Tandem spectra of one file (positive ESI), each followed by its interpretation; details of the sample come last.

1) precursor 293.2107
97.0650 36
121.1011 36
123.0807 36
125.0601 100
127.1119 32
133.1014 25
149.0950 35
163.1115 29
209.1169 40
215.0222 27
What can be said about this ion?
Best ion formula, uncertain: C18H29O3+. Estimated probability 0.74. Eluted at 4.3 min.
Assigned peaks: 97.0650 C6H9O+ loss of C12H20O2; 121.1011 C9H13+ loss of C9H16O3; 123.0807 C8H11O+ loss of C10H18O2; 125.0601 C7H9O2+ loss of C11H20O; 127.1119 C8H15O+ loss of C10H14O2; 133.1014 C10H13+ loss of C8H16O3; 149.0950 C10H13O+ loss of C8H16O2; 163.1115 C11H15O+ loss of C7H14O2; 209.1169 C12H17O3+ loss of C6H12

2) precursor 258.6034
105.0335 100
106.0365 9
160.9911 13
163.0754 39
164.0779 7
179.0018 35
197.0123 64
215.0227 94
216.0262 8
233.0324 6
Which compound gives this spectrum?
Unassigned. Eluted at 4.6 min.

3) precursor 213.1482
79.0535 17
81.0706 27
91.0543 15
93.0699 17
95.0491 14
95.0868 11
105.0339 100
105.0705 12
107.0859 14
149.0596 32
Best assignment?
The ion is C12H21O3+. Estimated probability 0.99. Eluted at 4.7 min.
Assigned peaks: 79.0535 C6H7+ loss of C6H14O3; 81.0706 C6H9+ loss of C6H12O3; 91.0543 C7H7+ loss of C5H14O3; 93.0699 C7H9+ loss of C5H12O3; 95.0491 C6H7O+ loss of C6H14O2; 95.0868 C7H11+ loss of C5H10O3; 105.0339 C7H5O+ loss of C5H16O2; 105.0705 C8H9+ loss of C4H12O3; 107.0859 C8H11+ loss of C4H10O3

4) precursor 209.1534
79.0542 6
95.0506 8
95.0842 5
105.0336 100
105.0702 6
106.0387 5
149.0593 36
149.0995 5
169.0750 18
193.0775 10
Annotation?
The ion is C13H21O2+. Estimated probability 1.00. Eluted at 4.8 min.
Assigned peaks: 79.0542 C6H7+ loss of C7H14O2; 95.0506 C6H7O+ loss of C7H14O; 95.0842 C7H11+ loss of C6H10O2; 105.0336 C7H5O+ loss of C6H16O; 105.0702 C8H9+ loss of C5H12O2

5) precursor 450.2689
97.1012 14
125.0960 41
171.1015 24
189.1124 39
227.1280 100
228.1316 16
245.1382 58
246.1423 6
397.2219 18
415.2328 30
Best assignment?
Best ion formula, uncertain: C21H40NO9+. Eluted at 4.9 min.
Assigned peaks: 97.1012 C7H13+; 125.0960 C8H13O+; 171.1015 C9H15O3+; 189.1124 C9H17O4+; 227.1280 C12H19O4+; 245.1382 C12H21O5+; 397.2219 C21H33O7+ loss of 2 H2O + NH3; 415.2328 C21H35O8+ loss of H2O + NH3

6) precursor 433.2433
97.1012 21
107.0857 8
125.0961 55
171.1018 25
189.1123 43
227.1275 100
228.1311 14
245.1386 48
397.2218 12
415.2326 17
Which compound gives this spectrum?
Best ion formula, uncertain: C21H37O9+. Eluted at 4.9 min.
Assigned peaks: 97.1012 C7H13+; 107.0857 C8H11+; 125.0961 C8H13O+; 171.1018 C9H15O3+; 189.1123 C9H17O4+; 227.1275 C12H19O4+; 245.1386 C12H21O5+ loss of C9H16O4; 397.2218 C21H33O7+ loss of 2 H2O; 415.2326 C21H35O8+ loss of H2O

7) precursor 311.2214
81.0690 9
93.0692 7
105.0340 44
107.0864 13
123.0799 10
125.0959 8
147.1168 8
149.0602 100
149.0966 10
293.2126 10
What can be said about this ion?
The ion is C18H31O4+. Estimated probability 0.99. Eluted at 4.9 min.
Assigned peaks: 81.0690 C6H9+; 93.0692 C7H9+; 105.0340 C7H5O+; 107.0864 C8H11+; 123.0799 C8H11O+ loss of C10H20O3; 125.0959 C8H13O+ loss of C10H18O3; 147.1168 C11H15+ loss of C7H16O4; 149.0602 C9H9O2+ loss of C9H22O2; 149.0966 C10H13O+ loss of C8H18O3; 293.2126 C18H29O3+ loss of H2O

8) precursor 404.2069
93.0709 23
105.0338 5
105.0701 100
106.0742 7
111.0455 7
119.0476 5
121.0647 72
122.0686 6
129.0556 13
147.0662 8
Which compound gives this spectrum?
Ion C22H30NO6+, likely [M+NH4]+ of C22H26O6; structure open. Estimated probability 0.94. Eluted at 5.3 min.
Assigned peaks: 93.0709 C7H9+; 105.0338 C7H5O+; 105.0701 C8H9+; 111.0455 C6H7O2+; 119.0476 C8H7O+; 121.0647 C8H9O+; 129.0556 C6H9O3+; 147.0662 C6H11O4+
Structure candidates for C22H26O6 [M+NH4]+, most likely first: Cc1ccc(C2OC3COC(c4ccc(C)cc4)OC3C(C(O)CO)O2)cc1: 0.47; Cc1ccc(C2OCC(C(O)C(O)C3COC(c4ccc(C)cc4)O3)O2)cc1: 0.09; Cc1ccccc1C1OC2COC(c3ccccc3C)OC2C(C(O)CO)O1: 0.04; Cc1ccc(C2OCC(C3OC(c4ccc(C)cc4)OC3C(O)CO)O2)cc1: 0.03; none of these: 0.37

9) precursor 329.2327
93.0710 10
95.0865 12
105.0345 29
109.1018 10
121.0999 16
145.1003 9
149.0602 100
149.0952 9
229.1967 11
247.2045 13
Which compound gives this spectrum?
The ion is C18H33O5+. This ion alone may not settle the call. Estimated probability 0.97. Eluted at 5.7 min.
Assigned peaks: 93.0710 C7H9+; 95.0865 C7H11+; 105.0345 C7H5O+; 109.1018 C8H13+; 121.0999 C9H13+; 145.1003 C11H13+ loss of C7H20O5; 149.0602 C9H9O2+ loss of C9H24O3; 149.0952 C10H13O+ loss of C8H20O4; 229.1967 C17H25+ loss of CH8O5; 247.2045 C17H27O+ loss of CH6O4

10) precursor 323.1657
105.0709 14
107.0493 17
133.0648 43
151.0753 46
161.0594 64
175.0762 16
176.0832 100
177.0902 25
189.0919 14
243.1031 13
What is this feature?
The ion is C21H23O3+. Estimated probability 0.94. Eluted at 5.9 min.
Assigned peaks: 105.0709 C8H9+; 107.0493 C7H7O+; 133.0648 C9H9O+ loss of C12H14O2; 151.0753 C9H11O2+ loss of C12H12O; 161.0594 C10H9O2+ loss of C11H14O; 175.0762 C11H11O2+ loss of C10H12O; 177.0902 C11H13O2+ loss of C10H10O; 189.0919 C12H13O2+ loss of C9H10O; 243.1031 C15H15O3+ loss of C6H8

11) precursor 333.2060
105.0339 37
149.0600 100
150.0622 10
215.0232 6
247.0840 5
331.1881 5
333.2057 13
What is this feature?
The ion is C18H30NaO4+. This ion alone may not settle the call. Estimated probability 0.93. Eluted at 5.9 min.
Assigned peaks: 105.0339 C7H5O+; 149.0600 C9H9O2+ loss of C9H21NaO2; 333.2057 precursor

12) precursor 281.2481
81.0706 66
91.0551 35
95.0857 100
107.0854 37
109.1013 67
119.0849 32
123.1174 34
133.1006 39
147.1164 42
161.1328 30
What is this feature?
The ion is C18H33O2+. Likely class: Fatty Acyls. Estimated probability 1.00. Eluted at 6.1 min.
Assigned peaks: 81.0706 C6H9+; 91.0551 C7H7+ loss of C11H26O2; 95.0857 C7H11+ loss of C11H22O2; 107.0854 C8H11+ loss of C10H22O2; 109.1013 C8H13+ loss of C10H20O2; 119.0849 C9H11+ loss of C9H22O2; 123.1174 C9H15+ loss of C9H18O2; 133.1006 C10H13+ loss of C8H20O2; 147.1164 C11H15+ loss of C7H18O2

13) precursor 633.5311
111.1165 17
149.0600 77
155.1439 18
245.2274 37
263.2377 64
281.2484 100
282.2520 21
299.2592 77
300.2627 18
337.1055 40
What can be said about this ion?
The ion is C36H73O8+. Likely class: Fatty Acyls. Estimated probability 0.99. Eluted at 6.1 min.
Assigned peaks: 111.1165 C8H15+; 149.0600 C9H9O2+; 155.1439 C10H19O+; 245.2274 C18H29+; 263.2377 C18H31O+; 281.2484 C18H33O2+; 299.2592 C18H35O3+

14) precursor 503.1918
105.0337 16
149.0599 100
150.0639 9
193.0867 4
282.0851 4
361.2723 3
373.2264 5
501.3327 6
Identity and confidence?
Ion C26H31O10+, likely [M+H]+ of C26H30O10; structure open. Estimated probability 0.95. Eluted at 6.2 min.
Assigned peaks: 105.0337 C7H5O+; 149.0599 C9H9O2+; 193.0867 C11H13O3+
Structure candidates for C26H30O10 [M+H]+, most likely first: O=C(CCC(=O)OCCOCCOC(=O)c1ccccc1)OCCOCCOC(=O)c1ccccc1 (in silico): 0.22; none of these: 0.78

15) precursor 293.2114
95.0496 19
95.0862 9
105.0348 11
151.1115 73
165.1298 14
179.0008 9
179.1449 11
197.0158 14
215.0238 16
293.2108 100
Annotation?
The ion is C18H29O3+. Estimated probability 1.00. Eluted at 6.3 min.
Assigned peaks: 95.0496 C6H7O+ loss of C12H22O2; 95.0862 C7H11+ loss of C11H18O3; 105.0348 C7H5O+ loss of C11H24O2; 151.1115 C10H15O+ loss of C8H14O2; 179.1449 C12H19O+ loss of C6H10O2; 293.2108 precursor

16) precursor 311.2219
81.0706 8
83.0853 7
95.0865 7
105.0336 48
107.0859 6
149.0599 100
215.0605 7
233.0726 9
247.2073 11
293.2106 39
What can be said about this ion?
The ion is C18H31O4+. Estimated probability 0.90. Eluted at 6.3 min.
Assigned peaks: 81.0706 C6H9+; 83.0853 C6H11+; 95.0865 C7H11+; 105.0336 C7H5O+; 107.0859 C8H11+; 149.0599 C9H9O2+ loss of C9H22O2; 247.2073 C17H27O+ loss of CH2O2 + H2O; 293.2106 C18H29O3+ loss of H2O

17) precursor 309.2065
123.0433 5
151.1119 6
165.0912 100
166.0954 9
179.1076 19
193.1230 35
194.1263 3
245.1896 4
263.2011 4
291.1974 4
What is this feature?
The ion is C18H29O4+. Estimated probability 1.00. Eluted at 6.5 min.
Assigned peaks: 123.0433 C7H7O2+ loss of C11H22O2; 151.1119 C10H15O+ loss of C8H14O3; 165.0912 C10H13O2+ loss of C8H16O2; 179.1076 C11H15O2+ loss of C7H14O2; 193.1230 C12H17O2+ loss of C6H12O2; 263.2011 C17H27O2+ loss of CH2O2

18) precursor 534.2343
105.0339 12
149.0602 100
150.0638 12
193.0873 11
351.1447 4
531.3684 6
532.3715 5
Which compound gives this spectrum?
Ion C27H36NO10+, likely [M+NH4]+ of C27H32O10; structure open. Likely class: Benzene and substituted derivatives. Estimated probability 0.91. Eluted at 6.5 min.
Assigned peaks: 105.0339 C7H5O+; 149.0602 C9H9O2+; 193.0873 C11H13O3+
Structure candidates for C27H32O10 [M+NH4]+, most likely first: O=C(CCCC(=O)OCCOCCOC(=O)c1ccccc1)OCCOCCOC(=O)c1ccccc1 (in silico): 0.17; CC(CC(=O)OCCOCCOC(=O)c1ccccc1)C(=O)OCCOCCOC(=O)c1ccccc1 (in silico): 0.03; none of these: 0.80

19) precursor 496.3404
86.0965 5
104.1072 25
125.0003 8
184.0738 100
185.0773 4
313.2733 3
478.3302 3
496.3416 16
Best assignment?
[M+H]+ of LPC 16:0, C24H50NO7P (rule-based lipid annotation). Eluted at 6.5 min.
Assigned peaks: 86.0965 C5H12N+; 104.1072 C5H14NO+; 125.0003 C2H6O4P+; 496.3416 precursor

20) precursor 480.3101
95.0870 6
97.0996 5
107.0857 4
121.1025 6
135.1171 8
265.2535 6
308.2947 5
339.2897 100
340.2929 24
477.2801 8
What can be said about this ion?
Level 3: LPE 18:1 | C23H46NO7P | [M+H]+. Eluted at 6.6 min.
Assigned peaks: 95.0870 C7H11+; 97.0996 C7H13+; 107.0857 C8H11+; 121.1025 C9H13+; 135.1171 C10H15+; 265.2535 C18H33O+; 308.2947 C20H38NO+ loss of C3H9O6P; 339.2897 C21H39O3+ loss of C2H8NO4P

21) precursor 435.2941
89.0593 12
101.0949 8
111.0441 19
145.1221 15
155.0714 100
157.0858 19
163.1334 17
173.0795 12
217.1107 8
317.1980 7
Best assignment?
Formula C22H42O8, ion [M+H]+. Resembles Bis[2-(2-butoxyethoxy)ethyl] hexandioate (CCCCOCCOCCOC(=O)CCCCC(=O)OCCOCCOCCCC) but not peak for peak; possibly an isomer. Eluted at 6.7 min.
Assigned peaks: 89.0593 C4H9O2+; 101.0949 C6H13O+; 111.0441 C6H7O2+; 145.1221 C8H17O2+; 155.0714 C8H11O3+; 157.0858 C8H13O3+; 163.1334 C8H19O3+; 173.0795 C8H13O4+; 317.1980 C16H29O6+ loss of C6H14O2

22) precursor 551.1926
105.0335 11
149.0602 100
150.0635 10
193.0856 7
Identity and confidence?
The ion is C30H31O10+. Likely class: Benzene and substituted derivatives. Estimated probability 0.99. Eluted at 6.7 min.
Assigned peaks: 105.0335 C7H5O+; 149.0602 C9H9O2+; 193.0856 C11H13O3+

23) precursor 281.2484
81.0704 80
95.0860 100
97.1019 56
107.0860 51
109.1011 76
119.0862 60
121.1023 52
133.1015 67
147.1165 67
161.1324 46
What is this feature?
The ion is C18H33O2+. Likely class: Fatty Acyls. Estimated probability 1.00. Eluted at 6.7 min.
Assigned peaks: 81.0704 C6H9+; 95.0860 C7H11+ loss of C11H22O2; 97.1019 C7H13+ loss of C11H20O2; 107.0860 C8H11+ loss of C10H22O2; 109.1011 C8H13+ loss of C10H20O2; 119.0862 C9H11+ loss of C9H22O2; 121.1023 C9H13+ loss of C9H20O2; 133.1015 C10H13+ loss of C8H20O2; 147.1165 C11H15+ loss of C7H18O2

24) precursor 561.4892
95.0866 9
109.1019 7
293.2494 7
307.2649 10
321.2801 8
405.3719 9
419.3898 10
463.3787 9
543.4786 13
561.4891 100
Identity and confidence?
The ion is C36H65O4+. Likely class: Fatty Acyls. Estimated probability 1.00. Eluted at 6.7 min.
Assigned peaks: 95.0866 C7H11+; 109.1019 C8H13+; 293.2494 C19H33O2+; 307.2649 C20H35O2+; 321.2801 C21H37O2+; 405.3719 C27H49O2+ loss of C9H16O2; 419.3898 C28H51O2+ loss of C8H14O2; 463.3787 C29H51O4+ loss of C7H14; 543.4786 C36H63O3+ loss of H2O; 561.4891 precursor

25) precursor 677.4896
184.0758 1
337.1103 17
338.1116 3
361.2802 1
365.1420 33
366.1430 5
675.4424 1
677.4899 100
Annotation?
No confident match or formula. Eluted at 7.7 min.

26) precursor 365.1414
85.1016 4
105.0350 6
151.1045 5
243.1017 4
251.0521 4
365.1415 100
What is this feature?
No confident match or formula. Eluted at 7.7 min.

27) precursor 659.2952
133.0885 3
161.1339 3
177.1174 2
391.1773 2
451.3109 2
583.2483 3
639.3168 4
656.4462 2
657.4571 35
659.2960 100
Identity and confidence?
Unassigned. Eluted at 8.3 min.

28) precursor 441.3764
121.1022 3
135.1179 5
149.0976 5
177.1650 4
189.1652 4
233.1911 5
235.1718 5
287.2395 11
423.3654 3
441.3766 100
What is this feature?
Tentative: 11-oxo-alpha-amyrin (C30H48O2, [M+H]+), C1=C2C3C(C)C(C)CCC3(C)CCC2(C)C2(C)CCC3C(C)(C)C(O)CCC3(C)C2C1=O, or a close isomer. Compound class: Prenol lipids. Eluted at 9.0 min.
Assigned peaks: 121.1022 C9H13+; 135.1179 C10H15+; 149.0976 C10H13O+; 177.1650 C13H21+; 189.1652 C14H21+; 233.1911 C16H25O+; 235.1718 C15H23O2+; 287.2395 C20H31O+ loss of C10H18O; 423.3654 C30H47O+ loss of H2O; 441.3766 precursor

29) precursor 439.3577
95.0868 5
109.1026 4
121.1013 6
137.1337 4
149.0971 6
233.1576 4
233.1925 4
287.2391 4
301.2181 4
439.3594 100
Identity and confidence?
Ion C30H47O2+, likely [M+H]+ of C30H46O2; structure open. Likely class: Prenol lipids. Estimated probability 0.98. Eluted at 9.1 min.
Assigned peaks: 95.0868 C7H11+; 109.1026 C8H13+; 121.1013 C9H13+; 137.1337 C10H17+; 149.0971 C10H13O+; 233.1925 C16H25O+; 287.2391 C20H31O+ loss of C10H16O; 301.2181 C20H29O2+ loss of C10H18; 439.3594 precursor
Structure candidates for C30H46O2 [M+H]+, most likely first: CC1CCC2(C)CCC3(C)C(=CC(=O)C4C5(C)CCC(=O)C(C)(C)C5CCC43C)C2C1C: 0.07; Olean-12-ene-3,11-dione, CC1(C)CCC2(C)CCC3(C)C(=CC(=O)C4C5(C)CCC(=O)C(C)(C)C5CCC43C)C2C1: 0.06; none of these: 0.87

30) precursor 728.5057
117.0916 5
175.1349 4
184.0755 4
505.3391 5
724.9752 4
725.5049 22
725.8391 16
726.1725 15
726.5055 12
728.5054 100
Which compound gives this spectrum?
Not annotated. Eluted at 9.2 min.

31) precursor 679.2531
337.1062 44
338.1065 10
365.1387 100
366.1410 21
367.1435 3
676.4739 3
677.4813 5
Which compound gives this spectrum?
Unknown. Eluted at 10.0 min.

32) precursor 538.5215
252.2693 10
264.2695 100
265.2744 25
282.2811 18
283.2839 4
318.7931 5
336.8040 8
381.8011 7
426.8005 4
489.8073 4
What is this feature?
Fragments are those of a ceramide. Mass fits Cer 18:1;O2/16:0, C34H67NO3, as [M+H]+. Eluted at 10.9 min.
Assigned peaks: 252.2693 C17H34N+; 264.2695 C18H34N+; 282.2811 C18H36NO+

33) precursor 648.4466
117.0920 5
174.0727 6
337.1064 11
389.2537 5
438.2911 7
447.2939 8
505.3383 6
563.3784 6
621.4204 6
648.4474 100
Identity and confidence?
No confident match or formula. Eluted at 11.0 min.

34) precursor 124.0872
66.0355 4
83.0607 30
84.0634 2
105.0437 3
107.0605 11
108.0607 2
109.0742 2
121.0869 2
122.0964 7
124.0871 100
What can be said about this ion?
The ion is C6H10N3+. Estimated probability 1.00. Eluted at 12.2 min.
Assigned peaks: 66.0355 C4H4N+ loss of C2H6N2; 83.0607 C4H7N2+ loss of C2H3N; 107.0605 C6H7N2+ loss of NH3; 124.0871 precursor

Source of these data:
Sample origin: Homo sapiens
MS platform: maXis
Preparation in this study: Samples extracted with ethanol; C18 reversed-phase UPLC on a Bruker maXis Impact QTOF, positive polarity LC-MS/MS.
Sample: clinical group: healthy late preterm infant; material: oral cavity swab; method: C18 RP-UPLC maXis Impact positive mode
Tags: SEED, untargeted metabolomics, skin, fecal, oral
